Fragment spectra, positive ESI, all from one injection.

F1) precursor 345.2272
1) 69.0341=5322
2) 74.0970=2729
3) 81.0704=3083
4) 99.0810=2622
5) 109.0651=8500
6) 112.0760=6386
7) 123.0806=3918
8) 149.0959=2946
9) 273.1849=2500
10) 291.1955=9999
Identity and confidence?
Ion C18H33O6+, likely [M+H]+ of C18H32O6; structure open. It comes off at 395 s.
Structure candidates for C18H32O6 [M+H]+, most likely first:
- delta14-9-PhytoF, CCC(O)C=CC(O)C1CC(O)C(CCCCCCCC(=O)O)O1, p=8%
- FA 18:2+4O, CCC(O)C1CC(O)C(C=CC(O)CCCCCCCC(=O)O)O1, p=5%
- delta14-10-PhytoF, CCC(O)C=CC1OC(C(O)CCCCCCCC(=O)O)CC1O, p=4%
- something else, p=83%
Peak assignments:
- 69.0341: C4H5O+
- 81.0704: C6H9+
- 99.0810: C6H11O+
- 109.0651: C7H9O+
- 123.0806: C8H11O+
- 149.0959: C10H13O+
- 273.1849: C18H25O2+ loss of H8O4
- 291.1955: C18H27O3+ loss of 3 H2O

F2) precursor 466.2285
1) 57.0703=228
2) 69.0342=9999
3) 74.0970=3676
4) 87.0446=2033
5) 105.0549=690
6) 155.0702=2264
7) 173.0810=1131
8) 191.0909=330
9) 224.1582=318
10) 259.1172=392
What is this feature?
Ion formula C20H36NO11+; adduct and structure open. Likely class: Carboxylic acids and derivatives. It comes off at 395 s.
Peak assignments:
- 69.0342: C4H5O+
- 87.0446: C4H7O2+
- 105.0549: C4H9O3+
- 155.0702: C8H11O3+
- 173.0810: C8H13O4+

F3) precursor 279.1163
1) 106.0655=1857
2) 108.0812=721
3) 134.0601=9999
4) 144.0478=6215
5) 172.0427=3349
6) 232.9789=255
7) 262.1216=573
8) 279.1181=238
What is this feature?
Ion C14H19N2O2S+, likely [M+H]+ of C14H18N2O2S; structure open. It comes off at 395 s.
Peak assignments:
- 106.0655: C7H8N+
- 108.0812: C7H10N+
- 134.0601: C8H8NO+
- 144.0478: C6H10NOS+
- 172.0427: C7H10NO2S+
- 279.1181: C14H19N2O2S+ precursor

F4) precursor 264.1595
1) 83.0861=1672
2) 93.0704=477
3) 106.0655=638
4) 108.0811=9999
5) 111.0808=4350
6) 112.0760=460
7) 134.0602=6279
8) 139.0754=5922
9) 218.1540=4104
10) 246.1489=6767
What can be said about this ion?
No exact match. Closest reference: 3-[N-(4-methylphenyl)carbamoyl]propanoic acid, Cc1ccc(NC(=O)CCC(=O)O)cc1 ([M+H]+ 208.0968), shifted by +56.0626 (+C4H8). (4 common, 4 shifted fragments) Formula C15H21NO3, [M+H]+. Treat the relationship as a lead only. It comes off at 396 s.
Peak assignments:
- 106.0655: C7H8N+
- 108.0811: C7H10N+
- 111.0808: C7H11O+
- 134.0602: C8H8NO+
- 218.1540: C14H20NO+ loss of CH2O2
- 246.1489: C15H20NO2+ loss of H2O

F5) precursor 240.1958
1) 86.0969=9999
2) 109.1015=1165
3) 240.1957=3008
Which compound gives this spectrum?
Ion formula C14H26NO2+; adduct and structure open. It comes off at 397 s.
Structure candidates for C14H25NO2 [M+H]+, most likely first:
- 2-(1-piperidin-1-ylcycloheptyl)acetic acid, O=C(O)CC1(N2CCCCC2)CCCCCC1, p=9%
- CC(=O)CCCCCCC(=O)N1CCCCC1 (in silico), p=4%
- something else, p=87%
Peak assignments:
- 86.0969: C5H12N+
- 109.1015: C8H13+
- 240.1957: C14H26NO2+ precursor

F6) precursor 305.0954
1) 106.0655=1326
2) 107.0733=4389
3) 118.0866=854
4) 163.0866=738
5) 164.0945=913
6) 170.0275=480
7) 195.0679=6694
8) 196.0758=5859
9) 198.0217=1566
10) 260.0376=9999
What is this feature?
Ion C15H17N2O3S+, likely [M+H]+ of C15H16N2O3S; structure open. It comes off at 399 s.
Peak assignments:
- 106.0655: C7H8N+
- 107.0733: C7H9N+•
- 118.0866: C5H12NO2+
- 163.0866: C9H11N2O+
- 170.0275: C7H8NO2S+
- 195.0679: C13H9NO+•
- 196.0758: C13H10NO+
- 198.0217: C8H8NO3S+
- 260.0376: C13H10NO3S+ loss of C2H7N

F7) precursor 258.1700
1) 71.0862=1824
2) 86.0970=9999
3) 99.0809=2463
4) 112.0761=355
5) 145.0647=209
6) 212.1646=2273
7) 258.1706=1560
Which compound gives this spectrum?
Ion C13H24NO4+, likely [M+H]+ of C13H23NO4; structure open. Likely class: Carboxylic acids and derivatives. It comes off at 400 s.
Structure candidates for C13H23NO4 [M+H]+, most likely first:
- CCCCCC(=O)C(=O)NC(CC(C)C)C(=O)O (in silico), p=8%
- CCCCCC(=O)C(=O)NC(C(=O)O)C(C)CC (in silico), p=4%
- something else, p=88%
Peak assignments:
- 71.0862: C5H11+
- 86.0970: C5H12N+
- 99.0809: C6H11O+
- 212.1646: C12H22NO2+ loss of CH2O2
- 258.1706: C13H24NO4+ precursor

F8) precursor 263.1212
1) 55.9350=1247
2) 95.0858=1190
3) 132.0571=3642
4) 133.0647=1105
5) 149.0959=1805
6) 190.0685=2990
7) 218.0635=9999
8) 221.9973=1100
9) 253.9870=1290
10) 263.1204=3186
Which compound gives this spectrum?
Tentative composition C14H19N2OS+. It comes off at 400 s.
Peak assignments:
- 95.0858: C7H11+
- 132.0571: C9H8O+•
- 133.0647: C9H9O+
- 149.0959: C10H13O+
- 190.0685: C11H12NS+ loss of C3H7NO
- 218.0635: C12H12NOS+ loss of C2H7N
- 263.1204: C14H19N2OS+ precursor

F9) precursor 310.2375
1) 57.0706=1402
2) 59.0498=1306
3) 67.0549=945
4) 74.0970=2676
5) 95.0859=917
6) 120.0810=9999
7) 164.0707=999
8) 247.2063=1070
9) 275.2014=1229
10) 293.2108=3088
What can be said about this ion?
Ion formula C18H32NO3+; adduct and structure open. It comes off at 400 s.
Peak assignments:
- 57.0706: C4H9+
- 59.0498: C3H7O+
- 67.0549: C5H7+
- 95.0859: C7H11+
- 164.0707: C9H10NO2+
- 247.2063: C17H27O+ loss of CH5NO2
- 275.2014: C18H27O2+ loss of H2O + NH3

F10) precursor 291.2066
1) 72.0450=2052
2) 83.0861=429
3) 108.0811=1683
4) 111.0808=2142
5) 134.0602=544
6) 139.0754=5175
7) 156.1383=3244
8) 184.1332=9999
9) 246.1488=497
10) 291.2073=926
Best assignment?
Ion C17H27N2O2+, likely [M+H]+ of C17H26N2O2; structure open. Likely class: Benzene and substituted derivatives. It comes off at 401 s.
Peak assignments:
- 72.0450: C3H6NO+
- 83.0861: C6H11+
- 108.0811: C7H10N+
- 111.0808: C7H11O+
- 134.0602: C8H8NO+
- 139.0754: C8H11O2+
- 156.1383: C9H18NO+
- 184.1332: C10H18NO2+
- 246.1488: C15H20NO2+ loss of C2H7N
- 291.2073: C17H27N2O2+ precursor

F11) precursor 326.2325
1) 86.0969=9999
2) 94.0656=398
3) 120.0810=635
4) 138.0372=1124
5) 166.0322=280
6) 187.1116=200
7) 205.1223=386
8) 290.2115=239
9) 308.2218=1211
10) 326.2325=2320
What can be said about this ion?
Ion C18H32NO4+, likely [M+H]+ of C18H31NO4; structure open. It comes off at 401 s.
Peak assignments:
- 86.0969: C5H12N+
- 120.0810: C8H10N+
- 326.2325: C18H32NO4+ precursor

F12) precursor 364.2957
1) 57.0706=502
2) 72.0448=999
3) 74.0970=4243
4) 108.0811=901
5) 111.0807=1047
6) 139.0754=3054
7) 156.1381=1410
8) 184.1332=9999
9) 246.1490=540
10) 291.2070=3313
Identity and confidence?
Formula C21H37N3O2 ([M+H]+), rings plus double bonds: 5. No structure assigned. It comes off at 401 s.
Peak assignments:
- 57.0706: C4H9+
- 72.0448: C3H6NO+
- 74.0970: C4H12N+
- 108.0811: C7H10N+
- 111.0807: C7H11O+
- 139.0754: C8H11O2+
- 156.1381: C9H18NO+
- 184.1332: C10H18NO2+
- 291.2070: C17H27N2O2+ loss of C4H11N

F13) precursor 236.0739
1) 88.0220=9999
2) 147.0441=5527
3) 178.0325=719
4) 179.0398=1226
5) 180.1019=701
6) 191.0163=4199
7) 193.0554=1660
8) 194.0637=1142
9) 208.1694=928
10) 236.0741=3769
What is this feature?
Ion formula C12H14NO2S+; adduct and structure open. It comes off at 401 s.
Peak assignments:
- 88.0220: C3H6NS+
- 147.0441: C9H7O2+ loss of C3H7NS
- 178.0325: C9H8NOS+ loss of C3H6O
- 179.0398: C9H9NOS+•
- 191.0163: C10H7O2S+ loss of C2H7N
- 193.0554: C10H11NOS+•
- 194.0637: C10H12NOS+ loss of C2H2O
- 236.0741: C12H14NO2S+ precursor

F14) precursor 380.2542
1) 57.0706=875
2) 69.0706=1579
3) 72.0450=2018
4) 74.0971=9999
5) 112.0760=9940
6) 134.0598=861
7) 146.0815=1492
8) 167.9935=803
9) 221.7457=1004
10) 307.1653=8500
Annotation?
Best structure, with high confidence: Celiprolol, CCN(CC)C(=O)Nc1ccc(OCC(O)CNC(C)(C)C)c(C(C)=O)c1 (C20H33N3O4, [M+H]+). It comes off at 401 s.
Structure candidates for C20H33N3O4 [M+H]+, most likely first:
- Celiprolol, CCN(CC)C(=O)Nc1ccc(OCC(O)CNC(C)(C)C)c(C(C)=O)c1, p=92%
- something else, p=8%
Peak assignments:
- 57.0706: C4H9+ from *C(C)(C)C
- 69.0706: C5H9+
- 72.0450: C3H6NO+
- 74.0971: C4H12N+
- 112.0760: C6H10NO+
- 134.0598: C8H8NO+
- 146.0815: C6H12NO3+
- 307.1653: C16H23N2O4+ loss of C4H11N

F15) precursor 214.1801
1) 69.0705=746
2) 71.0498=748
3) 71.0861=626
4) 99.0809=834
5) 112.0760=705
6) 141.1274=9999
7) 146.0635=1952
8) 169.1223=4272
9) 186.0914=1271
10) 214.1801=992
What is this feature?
Ion formula C12H24NO2+; adduct and structure open. It comes off at 402 s.
Peak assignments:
- 69.0705: C5H9+
- 71.0498: C4H7O+
- 71.0861: C5H11+
- 99.0809: C6H11O+
- 112.0760: C6H10NO+
- 141.1274: C9H17O+ loss of C3H7NO
- 169.1223: C10H17O2+ loss of C2H7N
- 214.1801: C12H24NO2+ precursor

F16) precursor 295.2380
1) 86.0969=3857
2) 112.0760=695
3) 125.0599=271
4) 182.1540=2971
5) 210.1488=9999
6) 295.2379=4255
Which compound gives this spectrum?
Ion C17H31N2O2+, likely [M+H]+ of C17H30N2O2; structure open. It comes off at 402 s.
Structure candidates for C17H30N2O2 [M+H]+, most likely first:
- O=C(CCCCCC(=O)N1CCCCC1)N1CCCCC1 (in silico), p=13%
- something else, p=87%
Peak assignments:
- 86.0969: C5H12N+
- 112.0760: C6H10NO+
- 182.1540: C11H20NO+
- 210.1488: C12H20NO2+ loss of C5H11N
- 295.2379: C17H31N2O2+ precursor

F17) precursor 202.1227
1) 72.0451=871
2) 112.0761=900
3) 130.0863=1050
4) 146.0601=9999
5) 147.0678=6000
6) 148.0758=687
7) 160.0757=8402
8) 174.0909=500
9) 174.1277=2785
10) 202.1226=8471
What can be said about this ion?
Ion formula C13H16NO+; adduct and structure open. It comes off at 403 s.
Peak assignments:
- 72.0451: C3H6NO+
- 112.0761: C6H10NO+ loss of C7H6
- 146.0601: C9H8NO+ loss of C4H8
- 147.0678: C9H9NO+•
- 148.0758: C9H10NO+ loss of C4H6
- 160.0757: C10H10NO+ loss of C3H6
- 174.0909: C11H12NO+ loss of C2H4
- 174.1277: C12H16N+ loss of CO
- 202.1226: C13H16NO+ precursor

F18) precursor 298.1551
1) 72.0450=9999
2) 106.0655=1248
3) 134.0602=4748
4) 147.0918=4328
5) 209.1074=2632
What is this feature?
Ion C17H20N3O2+, likely [M+H]+ of C17H19N3O2; structure open. It comes off at 403 s.
Structure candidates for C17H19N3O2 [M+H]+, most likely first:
- CN(C)C(=O)N(C(=O)N(C)c1ccccc1)c1ccccc1 (in silico), p=17%
- something else, p=83%
Peak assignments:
- 72.0450: C3H6NO+
- 106.0655: C7H8N+
- 134.0602: C8H8NO+
- 147.0918: C9H11N2+
- 209.1074: C14H13N2+ loss of C3H7NO2

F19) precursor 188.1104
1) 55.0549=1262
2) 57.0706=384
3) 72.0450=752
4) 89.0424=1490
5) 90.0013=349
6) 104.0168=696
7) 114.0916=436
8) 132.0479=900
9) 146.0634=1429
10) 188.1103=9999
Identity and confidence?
Ion formula C9H18NOS+; adduct and structure open. It comes off at 405 s.
Peak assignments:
- 55.0549: C4H7+
- 57.0706: C4H9+
- 72.0450: C3H6NO+
- 89.0424: C4H9S+ loss of C5H9NO
- 90.0013: C2H4NOS+ loss of C7H14
- 104.0168: C3H6NOS+ loss of C6H12
- 114.0916: C6H12NO+ loss of C3H6S
- 132.0479: C5H10NOS+ loss of C4H8
- 146.0634: C6H12NOS+ loss of C3H6
- 188.1103: C9H18NOS+ precursor

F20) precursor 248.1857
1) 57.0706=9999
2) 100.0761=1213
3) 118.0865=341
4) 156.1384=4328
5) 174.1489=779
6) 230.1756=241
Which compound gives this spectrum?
Ion C12H26NO4+, likely [M+H]+ of C12H25NO4; structure open. Likely class: Glycerolipids. It comes off at 405 s.
Peak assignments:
- 57.0706: C4H9+
- 100.0761: C5H10NO+
- 156.1384: C9H18NO+ loss of C3H8O3
- 174.1489: C9H20NO2+ loss of C3H6O2

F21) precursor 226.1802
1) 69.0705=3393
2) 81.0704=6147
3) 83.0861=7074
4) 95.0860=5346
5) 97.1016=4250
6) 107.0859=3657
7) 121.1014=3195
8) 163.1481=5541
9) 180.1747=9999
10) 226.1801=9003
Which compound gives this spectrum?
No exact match. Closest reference: FA 13:1;O2 ([M+H-H2O]+ 227.1642), shifted by -0.9840 (+HN -O). (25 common, 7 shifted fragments) Ion formula C13H24NO2+. Suggests O replaced by NH (such as acid to amide). The scaffold is a hypothesis. It comes off at 405 s.
Peak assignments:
- 69.0705: C5H9+
- 81.0704: C6H9+
- 83.0861: C6H11+
- 95.0860: C7H11+
- 97.1016: C7H13+
- 107.0859: C8H11+
- 121.1014: C9H13+
- 163.1481: C12H19+ loss of CH5NO2
- 180.1747: C12H22N+ loss of CH2O2
- 226.1801: C13H24NO2+ precursor

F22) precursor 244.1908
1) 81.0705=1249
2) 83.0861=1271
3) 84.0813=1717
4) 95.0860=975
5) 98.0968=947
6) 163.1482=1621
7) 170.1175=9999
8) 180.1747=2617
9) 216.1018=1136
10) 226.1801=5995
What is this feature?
Ion C13H26NO3+, likely [M+H]+ of C13H25NO3; structure open. It comes off at 406 s.
Structure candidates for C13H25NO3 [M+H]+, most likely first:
- 13-amino-13-oxotridecanoic acid, NC(=O)CCCCCCCCCCCC(=O)O (in silico), p=7%
- CC(C)CNC(=O)CCCCCCCC(=O)O (in silico), p=5%
- 9-(butylamino)-9-oxononanoic acid, CCCCNC(=O)CCCCCCCC(=O)O, p=4%
- something else, p=84%
Peak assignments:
- 81.0705: C6H9+
- 83.0861: C6H11+
- 84.0813: C5H10N+
- 95.0860: C7H11+
- 98.0968: C6H12N+
- 163.1482: C12H19+ loss of CH7NO3
- 170.1175: C9H16NO2+ loss of C4H10O
- 180.1747: C12H22N+ loss of CH2O2 + H2O
- 226.1801: C13H24NO2+ loss of H2O

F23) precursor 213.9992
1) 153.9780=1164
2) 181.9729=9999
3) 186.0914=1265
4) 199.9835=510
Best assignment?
Ion C8H8NO2S2+, likely [M+H]+ of C8H7NO2S2; structure open. It comes off at 407 s.
Peak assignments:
- 153.9780: C6H4NS2+ loss of C2H4O2
- 181.9729: C7H4NOS2+ loss of CH4O
- 199.9835: C7H6NO2S2+ loss of CH2

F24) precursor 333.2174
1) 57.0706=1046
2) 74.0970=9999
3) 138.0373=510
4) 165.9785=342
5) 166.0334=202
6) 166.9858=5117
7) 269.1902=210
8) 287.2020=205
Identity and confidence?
Unknown. It comes off at 408 s.

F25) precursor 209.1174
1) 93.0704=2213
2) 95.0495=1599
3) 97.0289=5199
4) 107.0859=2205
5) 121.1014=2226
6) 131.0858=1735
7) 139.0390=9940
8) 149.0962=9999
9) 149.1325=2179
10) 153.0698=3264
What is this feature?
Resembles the [M+H-H2O]+ spectrum of Dihydrojasmonic Acid (CCCCCC1C(=O)CCC1CC(=O)O, m/z 195.1380); the precursor differs by +O -H2. 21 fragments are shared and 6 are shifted. Ion formula C12H17O3+. The formula is firmer than the structure. It comes off at 409 s.
Peak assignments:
- 93.0704: C7H9+
- 95.0495: C6H7O+
- 97.0289: C5H5O2+
- 107.0859: C8H11+
- 121.1014: C9H13+ loss of C3H4O3
- 131.0858: C10H11+ loss of C2H6O3
- 139.0390: C7H7O3+ loss of C5H10
- 149.0962: C10H13O+ loss of C2H4O2

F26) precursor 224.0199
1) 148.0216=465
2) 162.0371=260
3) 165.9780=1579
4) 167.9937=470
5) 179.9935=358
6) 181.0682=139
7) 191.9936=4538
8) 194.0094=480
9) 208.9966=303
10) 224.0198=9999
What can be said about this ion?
Tentative composition C10H10NOS2+. It comes off at 409 s.
Structure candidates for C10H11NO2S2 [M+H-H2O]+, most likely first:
- COC(O)CSc1nc2ccccc2s1 (in silico), p=12%
- something else, p=88%
Peak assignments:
- 148.0216: C8H6NS+ loss of C2H4OS
- 162.0371: C9H8NS+ loss of CH2OS
- 165.9780: C7H4NS2+ loss of C3H6O
- 167.9937: C7H6NS2+ loss of C3H4O
- 179.9935: C8H6NS2+ loss of C2H4O
- 191.9936: C9H6NS2+ loss of CH4O
- 194.0094: C9H8NS2+ loss of CH2O
- 224.0198: C10H10NOS2+ precursor

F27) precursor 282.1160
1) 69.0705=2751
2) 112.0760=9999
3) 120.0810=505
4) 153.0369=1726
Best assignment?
Ion C14H20NO3S+, likely [M+H]+ of C14H19NO3S; structure open. It comes off at 410 s.
Peak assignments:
- 69.0705: C5H9+
- 112.0760: C6H10NO+
- 120.0810: C8H10N+
- 153.0369: C8H9OS+

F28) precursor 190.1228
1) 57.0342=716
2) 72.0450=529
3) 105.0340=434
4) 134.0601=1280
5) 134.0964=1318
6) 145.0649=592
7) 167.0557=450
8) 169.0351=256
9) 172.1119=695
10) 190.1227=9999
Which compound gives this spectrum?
Ion formula C12H16NO+; adduct and structure open. It comes off at 411 s.
Peak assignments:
- 57.0342: C3H5O+
- 72.0450: C3H6NO+
- 105.0340: C7H5O+ loss of C5H11N
- 134.0601: C8H8NO+ loss of C4H8
- 134.0964: C9H12N+ loss of C3H4O
- 145.0649: C10H9O+ loss of C2H7N
- 172.1119: C12H14N+ loss of H2O
- 190.1227: C12H16NO+ precursor

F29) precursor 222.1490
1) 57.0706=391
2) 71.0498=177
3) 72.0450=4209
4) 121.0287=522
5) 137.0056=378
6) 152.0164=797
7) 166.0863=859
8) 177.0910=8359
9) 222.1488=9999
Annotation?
Ion formula C13H20NO2+; adduct and structure open. Likely class: Benzene and substituted derivatives. It comes off at 411 s.
Peak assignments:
- 57.0706: C4H9+
- 72.0450: C3H6NO+
- 121.0287: C7H5O2+
- 166.0863: C9H12NO2+ loss of C4H8
- 177.0910: C11H13O2+ loss of C2H7N
- 222.1488: C13H20NO2+ precursor

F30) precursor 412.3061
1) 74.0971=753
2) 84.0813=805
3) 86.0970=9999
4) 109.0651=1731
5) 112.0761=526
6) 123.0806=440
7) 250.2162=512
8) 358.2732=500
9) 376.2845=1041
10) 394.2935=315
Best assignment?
Ion C23H42NO5+, likely [M+H]+ of C23H41NO5; structure open. It comes off at 412 s.
Peak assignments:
- 74.0971: C4H12N+
- 84.0813: C5H10N+
- 86.0970: C5H12N+
- 109.0651: C7H9O+
- 112.0761: C6H10NO+
- 123.0806: C8H11O+

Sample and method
Instrument: Q Exactive HF
Study design: Exo-metabolomics of culture supernatant from iron oxidizing bacteria, compared with medium blanks. Supernatants were solid phase extracted and analysed by untargeted LC-MS/MS.
Preparation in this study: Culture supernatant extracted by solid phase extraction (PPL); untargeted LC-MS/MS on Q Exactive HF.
Run details: material: culture supernatant; extract: solid phase extraction (PPL)
Data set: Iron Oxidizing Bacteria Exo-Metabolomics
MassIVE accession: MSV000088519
